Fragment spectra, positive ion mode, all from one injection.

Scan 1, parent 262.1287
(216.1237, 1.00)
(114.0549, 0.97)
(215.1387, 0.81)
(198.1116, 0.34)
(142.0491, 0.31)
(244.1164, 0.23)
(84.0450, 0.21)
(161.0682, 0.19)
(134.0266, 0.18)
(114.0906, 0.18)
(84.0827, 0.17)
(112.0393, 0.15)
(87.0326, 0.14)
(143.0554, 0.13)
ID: Ion formula C11H20NO6+; adduct and structure open. Elutes at 19 s.
Peaks:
- m/z 84.0450 C4H6NO+
- m/z 112.0393 C5H6NO2+
- m/z 114.0549 C5H8NO2+
- m/z 114.0906 C6H12NO+
- m/z 142.0491 C6H8NO3+
- m/z 198.1116 C10H16NO3+
- m/z 216.1237 C10H18NO4+

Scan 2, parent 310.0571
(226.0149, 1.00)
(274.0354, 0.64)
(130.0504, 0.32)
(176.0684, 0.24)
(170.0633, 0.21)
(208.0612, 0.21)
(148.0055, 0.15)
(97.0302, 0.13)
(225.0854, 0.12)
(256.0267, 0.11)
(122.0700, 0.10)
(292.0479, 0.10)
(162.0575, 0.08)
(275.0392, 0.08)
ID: Likely formula C8H17NO8S ([M+Na]+, ion C8H17NNaO8S+). Another ion of the same compound would help confirm this. Elutes at 15 s.
Peaks:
- m/z 130.0504 C5H8NO3+
- m/z 148.0055 C4H6NO3S+
- m/z 162.0575 C6H12NO2S+

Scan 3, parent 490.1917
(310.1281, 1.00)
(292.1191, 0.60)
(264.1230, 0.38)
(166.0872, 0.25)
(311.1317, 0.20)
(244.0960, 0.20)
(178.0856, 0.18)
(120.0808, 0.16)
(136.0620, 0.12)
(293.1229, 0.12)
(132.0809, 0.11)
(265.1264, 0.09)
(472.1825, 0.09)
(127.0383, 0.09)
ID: Likely formula C21H31NO12 ([M+H]+, ion C21H32NO12+). Likely class: Carboxylic acids and derivatives. Elutes at 34 s.
Peaks:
- m/z 120.0808 C8H10N+
- m/z 127.0383 C6H7O3+
- m/z 132.0809 C9H10N+
- m/z 178.0856 C10H12NO2+
- m/z 244.0960 C14H14NO3+
- m/z 264.1230 C14H18NO4+
- m/z 310.1281 C15H20NO6+
- m/z 472.1825 C21H30NO11+
Candidates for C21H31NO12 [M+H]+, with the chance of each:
- O=C(O)C(Cc1ccccc1)NCC1(O)OCC(O)C(OC2OC(CO)C(O)C(O)C2O)C1O 24%
- O=C(O)C(Cc1ccccc1)NCC1(O)OC(CO)C(OC2OC(CO)C(O)C(O)C2O)C1O (in silico) 6%
- not listed 70%

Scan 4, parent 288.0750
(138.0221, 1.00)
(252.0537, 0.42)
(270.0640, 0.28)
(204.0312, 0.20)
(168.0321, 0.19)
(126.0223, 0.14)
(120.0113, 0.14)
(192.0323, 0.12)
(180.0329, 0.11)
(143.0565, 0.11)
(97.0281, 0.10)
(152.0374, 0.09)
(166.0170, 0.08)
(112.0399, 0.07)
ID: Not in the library, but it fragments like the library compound (O=S(=O)(O)CCNCC(O)C(O)C(O)CO) offset by +27.9949 = +CO. (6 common, 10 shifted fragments) Ion C8H18NO8S+, neutral C8H17NO8S. Treat the relationship as a lead only. Elutes at 18 s.
Peaks:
- m/z 97.0281 C5H5O2+
- m/z 120.0113 C3H6NO2S+
- m/z 126.0223 C2H8NO3S+
- m/z 138.0221 C3H8NO3S+
- m/z 152.0374 C4H10NO3S+
- m/z 166.0170 C4H8NO4S+
- m/z 168.0321 C4H10NO4S+
- m/z 180.0329 C5H10NO4S+
- m/z 192.0323 C6H10NO4S+
- m/z 252.0537 C8H14NO6S+
- m/z 270.0640 C8H16NO7S+

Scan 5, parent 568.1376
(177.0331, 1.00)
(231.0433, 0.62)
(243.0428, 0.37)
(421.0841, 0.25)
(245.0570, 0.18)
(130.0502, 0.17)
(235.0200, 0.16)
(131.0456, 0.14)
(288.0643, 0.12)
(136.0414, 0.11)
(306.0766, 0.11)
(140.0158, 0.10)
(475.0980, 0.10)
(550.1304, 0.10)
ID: Best formula C26H20F3N7O3S as [M+H]+; not identified further. Elutes at 36 s.
Peaks:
- m/z 130.0502 C5H8NO3+
- m/z 131.0456 C4H7N2O3+
- m/z 475.0980 C23H16FN6O3S+

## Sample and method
Source: Mus musculus
MS platform: impact
Study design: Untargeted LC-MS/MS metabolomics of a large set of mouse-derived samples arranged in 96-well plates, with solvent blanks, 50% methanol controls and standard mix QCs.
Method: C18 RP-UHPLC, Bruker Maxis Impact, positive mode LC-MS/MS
